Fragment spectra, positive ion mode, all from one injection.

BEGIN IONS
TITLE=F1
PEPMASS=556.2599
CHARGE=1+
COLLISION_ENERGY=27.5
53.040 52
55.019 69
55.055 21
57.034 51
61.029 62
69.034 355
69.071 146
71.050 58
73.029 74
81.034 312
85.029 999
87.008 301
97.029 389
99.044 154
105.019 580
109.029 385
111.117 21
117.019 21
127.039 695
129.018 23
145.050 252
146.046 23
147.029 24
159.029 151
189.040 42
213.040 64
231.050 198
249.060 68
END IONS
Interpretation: C23H42NO14+; most likely C23H38O14 as [M+NH4]+. No structure assigned.
Peak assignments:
- 53.040 C4H5+
- 55.019 C3H3O+
- 57.034 C3H5O+
- 61.029 C2H5O2+
- 69.034 C4H5O+
- 69.071 C5H9+
- 71.050 C4H7O+
- 73.029 C3H5O2+
- 81.034 C5H5O+
- 85.029 C4H5O2+
- 87.008 C3H3O3+
- 97.029 C5H5O2+
- 99.044 C5H7O2+
- 105.019 C3H5O4+
- 109.029 C6H5O2+
- 127.039 C6H7O3+
- 145.050 C6H9O4+
- 159.029 C6H7O5+
- 189.040 C7H9O6+
- 213.040 C9H9O6+
- 231.050 C9H11O7+

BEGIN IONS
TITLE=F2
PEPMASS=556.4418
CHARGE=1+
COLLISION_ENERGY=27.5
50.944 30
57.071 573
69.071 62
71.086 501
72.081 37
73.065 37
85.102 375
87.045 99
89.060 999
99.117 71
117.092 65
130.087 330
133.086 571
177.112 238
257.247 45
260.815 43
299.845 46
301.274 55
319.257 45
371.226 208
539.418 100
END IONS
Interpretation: Composition C28H62NO9+; not identified further. Class: Organooxygen compounds.
Peak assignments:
- 57.071 C4H9+
- 69.071 C5H9+
- 71.086 C5H11+
- 85.102 C6H13+
- 87.045 C4H7O2+
- 89.060 C4H9O2+
- 99.117 C7H15+
- 117.092 C6H13O2+
- 133.086 C6H13O3+
- 177.112 C8H17O4+
- 257.247 C16H33O2+
- 301.274 C18H37O3+

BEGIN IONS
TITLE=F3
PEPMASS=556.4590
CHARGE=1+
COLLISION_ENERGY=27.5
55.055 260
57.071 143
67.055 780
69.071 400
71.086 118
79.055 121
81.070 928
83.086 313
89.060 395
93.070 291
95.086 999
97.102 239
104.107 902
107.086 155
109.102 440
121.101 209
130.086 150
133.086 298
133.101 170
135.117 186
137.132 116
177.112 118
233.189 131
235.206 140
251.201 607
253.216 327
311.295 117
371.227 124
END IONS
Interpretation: Composition C32H62NO6+; not identified further.
Peak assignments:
- 55.055 C4H7+
- 57.071 C4H9+
- 67.055 C5H7+
- 69.071 C5H9+
- 71.086 C5H11+
- 79.055 C6H7+
- 81.070 C6H9+
- 83.086 C6H11+
- 93.070 C7H9+
- 95.086 C7H11+
- 97.102 C7H13+
- 107.086 C8H11+
- 109.102 C8H13+
- 121.101 C9H13+
- 133.101 C10H13+
- 135.117 C10H15+
- 137.132 C10H17+
- 233.189 C16H25O+
- 235.206 C16H27O+
- 251.201 C16H27O2+
- 253.216 C16H29O2+
- 311.295 C20H39O2+

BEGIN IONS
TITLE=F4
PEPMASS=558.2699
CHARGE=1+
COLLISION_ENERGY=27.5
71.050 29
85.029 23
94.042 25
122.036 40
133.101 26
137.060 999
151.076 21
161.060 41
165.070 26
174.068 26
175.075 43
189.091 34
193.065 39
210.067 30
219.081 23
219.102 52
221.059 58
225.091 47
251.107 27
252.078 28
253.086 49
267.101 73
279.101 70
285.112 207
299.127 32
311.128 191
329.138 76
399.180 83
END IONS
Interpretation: C30H40NO9+; most likely C30H36O9 as [M+NH4]+. No structure assigned.
Peak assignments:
- 137.060 C8H9O2+
- 161.060 C10H9O2+
- 175.075 C11H11O2+
- 219.102 C13H15O3+
- 221.059 C15H9O2+
- 225.091 C15H13O2+
- 253.086 C16H13O3+
- 267.101 C17H15O3+
- 279.101 C18H15O3+
- 285.112 C17H17O4+
- 311.128 C19H19O4+
- 329.138 C19H21O5+
- 399.180 C23H27O6+ loss of C7H13NO3

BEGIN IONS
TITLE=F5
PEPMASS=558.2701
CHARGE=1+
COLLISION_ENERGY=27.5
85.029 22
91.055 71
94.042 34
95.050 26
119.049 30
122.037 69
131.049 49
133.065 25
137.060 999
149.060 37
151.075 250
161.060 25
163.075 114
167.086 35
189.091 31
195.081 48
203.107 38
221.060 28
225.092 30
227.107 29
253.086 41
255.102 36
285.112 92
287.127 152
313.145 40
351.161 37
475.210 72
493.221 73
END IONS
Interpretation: C30H40NO9+; most likely C30H36O9 as [M+NH4]+. No structure assigned.
Peak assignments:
- 91.055 C7H7+
- 131.049 C9H7O+
- 137.060 C8H9O2+
- 151.075 C9H11O2+
- 163.075 C10H11O2+
- 195.081 C14H11O+
- 253.086 C16H13O3+
- 285.112 C17H17O4+
- 313.145 C19H21O4+
- 493.221 C29H33O7+ loss of CH7NO2
Candidates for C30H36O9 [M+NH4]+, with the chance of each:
- COc1cc(CC(CO)C(CO)Cc2cc(OC)c3c(c2)C(CO)C(c2ccc(O)c(OC)c2)O3)ccc1O, p=0.21
- something else, p=0.79

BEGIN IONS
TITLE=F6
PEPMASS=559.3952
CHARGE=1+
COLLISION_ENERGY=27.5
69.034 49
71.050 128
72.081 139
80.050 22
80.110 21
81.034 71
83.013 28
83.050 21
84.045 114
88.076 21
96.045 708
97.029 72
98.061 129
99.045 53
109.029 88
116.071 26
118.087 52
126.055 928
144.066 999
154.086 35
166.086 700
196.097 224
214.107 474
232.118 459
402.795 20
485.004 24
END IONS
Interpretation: Composition C29H55N2O8+; not identified further. Class: Organooxygen compounds.
Peak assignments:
- 69.034 C4H5O+
- 71.050 C4H7O+
- 72.081 C4H10N+
- 81.034 C5H5O+
- 84.045 C4H6NO+
- 96.045 C5H6NO+
- 97.029 C5H5O2+
- 98.061 C5H8NO+
- 99.045 C5H7O2+
- 109.029 C6H5O2+
- 118.087 C5H12NO2+
- 126.055 C6H8NO2+
- 144.066 C6H10NO3+
- 166.086 C9H12NO2+
- 196.097 C10H14NO3+
- 214.107 C10H16NO4+
- 232.118 C10H18NO5+

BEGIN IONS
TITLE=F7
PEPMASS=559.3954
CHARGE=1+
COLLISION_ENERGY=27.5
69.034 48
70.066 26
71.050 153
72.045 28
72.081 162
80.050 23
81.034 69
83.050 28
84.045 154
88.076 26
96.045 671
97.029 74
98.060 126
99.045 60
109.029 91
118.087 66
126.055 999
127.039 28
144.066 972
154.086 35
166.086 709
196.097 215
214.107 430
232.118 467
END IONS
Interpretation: Composition C29H55N2O8+; not identified further. Class: Organooxygen compounds.
Peak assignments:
- 69.034 C4H5O+
- 71.050 C4H7O+
- 72.081 C4H10N+
- 81.034 C5H5O+
- 84.045 C4H6NO+
- 96.045 C5H6NO+
- 97.029 C5H5O2+
- 98.060 C5H8NO+
- 99.045 C5H7O2+
- 109.029 C6H5O2+
- 118.087 C5H12NO2+
- 126.055 C6H8NO2+
- 144.066 C6H10NO3+
- 166.086 C9H12NO2+
- 196.097 C10H14NO3+
- 214.107 C10H16NO4+
- 232.118 C10H18NO5+

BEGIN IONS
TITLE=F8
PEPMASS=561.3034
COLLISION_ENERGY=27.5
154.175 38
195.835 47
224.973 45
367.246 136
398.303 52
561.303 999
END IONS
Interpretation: Unassigned.

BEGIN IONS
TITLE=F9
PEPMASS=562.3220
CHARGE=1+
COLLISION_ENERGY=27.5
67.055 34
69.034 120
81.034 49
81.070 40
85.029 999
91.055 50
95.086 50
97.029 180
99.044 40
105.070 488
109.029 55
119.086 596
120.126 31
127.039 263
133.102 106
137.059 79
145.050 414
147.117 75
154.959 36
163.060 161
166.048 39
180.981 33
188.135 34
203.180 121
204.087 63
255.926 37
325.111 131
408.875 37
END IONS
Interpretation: C27H48NO11+; most likely C27H44O11 as [M+NH4]+. No structure assigned.
Peak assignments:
- 69.034 C4H5O+
- 81.034 C5H5O+
- 81.070 C6H9+
- 85.029 C4H5O2+
- 91.055 C7H7+
- 95.086 C7H11+
- 97.029 C5H5O2+
- 99.044 C5H7O2+
- 105.070 C8H9+
- 109.029 C6H5O2+
- 119.086 C9H11+
- 127.039 C6H7O3+
- 133.102 C10H13+
- 137.059 C8H9O2+
- 145.050 C6H9O4+
- 147.117 C11H15+
- 163.060 C6H11O5+
- 203.180 C15H23+
- 204.087 C8H14NO5+

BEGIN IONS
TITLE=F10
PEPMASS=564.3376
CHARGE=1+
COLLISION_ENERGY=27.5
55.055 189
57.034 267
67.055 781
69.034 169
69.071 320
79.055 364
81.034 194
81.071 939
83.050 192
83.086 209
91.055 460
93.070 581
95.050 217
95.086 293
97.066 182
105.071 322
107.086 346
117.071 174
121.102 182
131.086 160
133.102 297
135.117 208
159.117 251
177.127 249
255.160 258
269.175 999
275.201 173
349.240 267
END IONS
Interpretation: C27H50NO11+; most likely C27H46O11 as [M+NH4]+. No structure assigned.
Peak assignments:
- 55.055 C4H7+
- 57.034 C3H5O+
- 67.055 C5H7+
- 69.034 C4H5O+
- 69.071 C5H9+
- 79.055 C6H7+
- 81.034 C5H5O+
- 81.071 C6H9+
- 83.050 C5H7O+
- 83.086 C6H11+
- 91.055 C7H7+
- 93.070 C7H9+
- 95.050 C6H7O+
- 95.086 C7H11+
- 97.066 C6H9O+
- 105.071 C8H9+
- 107.086 C8H11+
- 117.071 C9H9+
- 121.102 C9H13+
- 131.086 C10H11+
- 133.102 C10H13+
- 135.117 C10H15+
- 159.117 C12H15+
- 177.127 C12H17O+
- 255.160 C14H23O4+
- 269.175 C15H25O4+
- 275.201 C18H27O2+

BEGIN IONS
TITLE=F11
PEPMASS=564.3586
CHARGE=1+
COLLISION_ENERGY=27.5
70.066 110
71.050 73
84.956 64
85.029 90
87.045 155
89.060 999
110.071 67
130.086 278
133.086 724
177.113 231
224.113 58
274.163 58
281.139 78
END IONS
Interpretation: Composition C24H54NO13+; not identified further. Class: Organooxygen compounds.
Peak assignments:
- 71.050 C4H7O+
- 85.029 C4H5O2+
- 87.045 C4H7O2+
- 89.060 C4H9O2+
- 133.086 C6H13O3+
- 177.113 C8H17O4+
- 224.113 C8H18NO6+
- 281.139 C15H21O5+

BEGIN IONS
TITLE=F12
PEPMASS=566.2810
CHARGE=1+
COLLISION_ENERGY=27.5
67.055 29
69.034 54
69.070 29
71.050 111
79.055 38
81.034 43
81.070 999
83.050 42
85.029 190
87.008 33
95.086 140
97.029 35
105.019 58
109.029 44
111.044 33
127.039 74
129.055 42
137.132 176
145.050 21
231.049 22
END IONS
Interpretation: C25H44NO13+; most likely C25H40O13 as [M+NH4]+. No structure assigned.
Peak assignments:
- 69.034 C4H5O+
- 71.050 C4H7O+
- 81.034 C5H5O+
- 81.070 C6H9+
- 83.050 C5H7O+
- 85.029 C4H5O2+
- 95.086 C7H11+
- 105.019 C3H5O4+
- 109.029 C6H5O2+
- 127.039 C6H7O3+
- 129.055 C6H9O3+
- 137.132 C10H17+

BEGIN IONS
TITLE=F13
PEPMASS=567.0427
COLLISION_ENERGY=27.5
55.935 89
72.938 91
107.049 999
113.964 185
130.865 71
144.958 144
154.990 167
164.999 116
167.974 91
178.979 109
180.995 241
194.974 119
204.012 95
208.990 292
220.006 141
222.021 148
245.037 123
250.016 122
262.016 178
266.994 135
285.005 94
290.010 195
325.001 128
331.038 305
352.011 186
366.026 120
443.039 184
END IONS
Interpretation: No annotation.

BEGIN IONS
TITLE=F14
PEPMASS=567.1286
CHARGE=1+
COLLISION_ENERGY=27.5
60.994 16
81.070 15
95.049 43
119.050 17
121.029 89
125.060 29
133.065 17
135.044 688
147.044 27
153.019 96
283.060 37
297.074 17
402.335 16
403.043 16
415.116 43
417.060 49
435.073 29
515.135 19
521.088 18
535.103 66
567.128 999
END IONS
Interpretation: Putatively Isoginkgetin (C32H22O10, [M+H]+): COc1ccc(-c2cc(=O)c3c(O)cc(O)c(-c4cc(-c5cc(=O)c6c(O)cc(O)cc6o5)ccc4OC)c3o2)cc1. Class: Phenylpropanoids and polyketides > Flavonoids. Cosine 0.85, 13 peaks.
Peak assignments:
- 95.049 C6H7O+
- 121.029 C7H5O2+
- 125.060 C7H9O2+
- 133.065 C9H9O+
- 135.044 C8H7O2+
- 153.019 C7H5O4+
- 283.060 C16H11O5+
- 417.060 C23H13O8+ loss of C9H10O2
- 535.103 C31H19O9+ loss of CH4O
- 567.128 C32H23O10+ (precursor)

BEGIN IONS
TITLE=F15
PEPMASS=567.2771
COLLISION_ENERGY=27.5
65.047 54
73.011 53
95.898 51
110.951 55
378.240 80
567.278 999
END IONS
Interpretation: Not annotated.

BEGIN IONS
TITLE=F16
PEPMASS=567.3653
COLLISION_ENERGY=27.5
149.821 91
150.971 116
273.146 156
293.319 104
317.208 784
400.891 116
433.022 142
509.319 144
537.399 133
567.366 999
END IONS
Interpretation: Not annotated.

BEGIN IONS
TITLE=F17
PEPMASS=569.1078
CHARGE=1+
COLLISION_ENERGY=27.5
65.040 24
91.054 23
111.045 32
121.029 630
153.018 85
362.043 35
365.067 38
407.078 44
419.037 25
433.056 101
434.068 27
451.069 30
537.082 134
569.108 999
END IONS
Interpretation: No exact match. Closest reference: Bilobetin, COc1ccc(-c2cc(=O)c3c(O)cc(O)cc3o2)cc1-c1c(O)cc(O)c2c(=O)cc(-c3ccc(O)cc3)oc12 ([M+H]+ 553.1129), shifted by +15.9949 (+O). Formula C31H20O11, [M+H]+. Suggests an extra oxygen (hydroxylated or oxidized form). The scaffold is a hypothesis. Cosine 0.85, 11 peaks.
Peak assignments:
- 65.040 C5H5+
- 111.045 C6H7O2+
- 121.029 C7H5O2+
- 153.018 C7H5O4+
- 365.067 C20H13O7+
- 407.078 C22H15O8+ loss of C9H6O3
- 433.056 C23H13O9+ loss of C8H8O2
- 537.082 C30H17O10+ loss of CH4O
- 569.108 C31H21O11+ (precursor)

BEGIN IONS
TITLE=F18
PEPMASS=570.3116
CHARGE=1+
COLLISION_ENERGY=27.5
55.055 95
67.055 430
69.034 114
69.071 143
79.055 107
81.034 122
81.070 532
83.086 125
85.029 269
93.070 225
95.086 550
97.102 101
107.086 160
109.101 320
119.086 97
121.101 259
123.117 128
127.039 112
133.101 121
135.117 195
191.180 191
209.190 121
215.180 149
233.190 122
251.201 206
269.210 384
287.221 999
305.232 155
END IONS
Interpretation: C25H48NO13+; most likely C25H44O13 as [M+NH4]+. No structure assigned.
Peak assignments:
- 55.055 C4H7+
- 67.055 C5H7+
- 69.034 C4H5O+
- 69.071 C5H9+
- 79.055 C6H7+
- 81.034 C5H5O+
- 81.070 C6H9+
- 83.086 C6H11+
- 85.029 C4H5O2+
- 93.070 C7H9+
- 95.086 C7H11+
- 97.102 C7H13+
- 107.086 C8H11+
- 109.101 C8H13+
- 119.086 C9H11+
- 121.101 C9H13+
- 123.117 C9H15+
- 127.039 C6H7O3+
- 133.101 C10H13+
- 135.117 C10H15+
- 191.180 C14H23+
- 209.190 C14H25O+
- 215.180 C16H23+
- 233.190 C16H25O+
- 251.201 C16H27O2+
- 287.221 C16H31O4+
- 305.232 C16H33O5+

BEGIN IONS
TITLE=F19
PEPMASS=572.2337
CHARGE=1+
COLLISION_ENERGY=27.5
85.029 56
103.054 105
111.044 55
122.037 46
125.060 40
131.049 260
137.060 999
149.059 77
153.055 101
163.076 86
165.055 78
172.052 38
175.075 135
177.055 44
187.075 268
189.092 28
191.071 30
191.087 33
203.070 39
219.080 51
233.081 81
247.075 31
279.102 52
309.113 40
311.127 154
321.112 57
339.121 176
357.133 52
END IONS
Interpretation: Level 4: C26H34O13 | [M+NH4]+.
Peak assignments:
- 85.029 C4H5O2+
- 103.054 C8H7+
- 111.044 C6H7O2+
- 125.060 C7H9O2+
- 131.049 C9H7O+
- 137.060 C8H9O2+
- 149.059 C9H9O2+
- 153.055 C8H9O3+
- 163.076 C10H11O2+
- 165.055 C9H9O3+
- 175.075 C11H11O2+
- 177.055 C10H9O3+
- 187.075 C12H11O2+
- 219.080 C16H11O+
- 233.081 C13H13O4+
- 279.102 C18H15O3+
- 309.113 C19H17O4+
- 311.127 C19H19O4+

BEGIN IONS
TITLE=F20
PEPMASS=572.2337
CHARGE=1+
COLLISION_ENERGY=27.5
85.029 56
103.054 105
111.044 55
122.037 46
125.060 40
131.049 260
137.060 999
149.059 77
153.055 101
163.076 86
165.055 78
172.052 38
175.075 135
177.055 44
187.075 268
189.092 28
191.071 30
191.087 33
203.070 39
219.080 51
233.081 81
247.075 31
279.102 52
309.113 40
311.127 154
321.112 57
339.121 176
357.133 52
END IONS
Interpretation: Formula only (level 4): C26H34O13, [M+NH4]+.
Peak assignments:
- 85.029 C4H5O2+
- 103.054 C8H7+
- 111.044 C6H7O2+
- 125.060 C7H9O2+
- 131.049 C9H7O+
- 137.060 C8H9O2+
- 149.059 C9H9O2+
- 153.055 C8H9O3+
- 163.076 C10H11O2+
- 165.055 C9H9O3+
- 175.075 C11H11O2+
- 177.055 C10H9O3+
- 187.075 C12H11O2+
- 219.080 C16H11O+
- 233.081 C13H13O4+
- 279.102 C18H15O3+
- 309.113 C19H17O4+
- 311.127 C19H19O4+

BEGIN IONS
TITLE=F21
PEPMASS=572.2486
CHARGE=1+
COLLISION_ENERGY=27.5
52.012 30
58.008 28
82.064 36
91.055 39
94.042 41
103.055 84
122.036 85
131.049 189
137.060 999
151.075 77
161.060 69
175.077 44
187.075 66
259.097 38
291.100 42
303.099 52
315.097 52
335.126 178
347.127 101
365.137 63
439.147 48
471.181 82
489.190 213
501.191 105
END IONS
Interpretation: C30H38NO10+; most likely C30H34O10 as [M+NH4]+. No structure assigned.
Peak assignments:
- 103.055 C8H7+
- 131.049 C9H7O+
- 137.060 C8H9O2+
- 151.075 C9H11O2+
- 161.060 C10H9O2+
- 187.075 C12H11O2+
- 347.127 C22H19O4+
- 471.181 C29H27O6+ loss of CH11NO4
- 489.190 C29H29O7+ loss of CH9NO3
- 501.191 C30H29O7+ loss of H9NO3

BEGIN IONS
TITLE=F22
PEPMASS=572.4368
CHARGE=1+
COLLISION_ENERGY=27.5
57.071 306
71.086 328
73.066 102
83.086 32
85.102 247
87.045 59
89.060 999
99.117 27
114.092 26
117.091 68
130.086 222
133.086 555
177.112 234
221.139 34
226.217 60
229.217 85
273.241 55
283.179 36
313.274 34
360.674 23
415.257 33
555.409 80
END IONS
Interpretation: Composition C28H62NO10+; not identified further. Class: Organooxygen compounds.
Peak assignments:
- 57.071 C4H9+
- 71.086 C5H11+
- 73.066 C4H9O+
- 85.102 C6H13+
- 87.045 C4H7O2+
- 89.060 C4H9O2+
- 117.091 C6H13O2+
- 133.086 C6H13O3+
- 177.112 C8H17O4+
- 226.217 C14H28NO+
- 229.217 C14H29O2+
- 555.409 C28H59O10+ loss of NH3

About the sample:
Study organism: Ginkgo biloba
Mass spectrometer: Q Exactive
Title: Reference metabolome of Ginkgo biloba, several tissues, redundant spectra removed
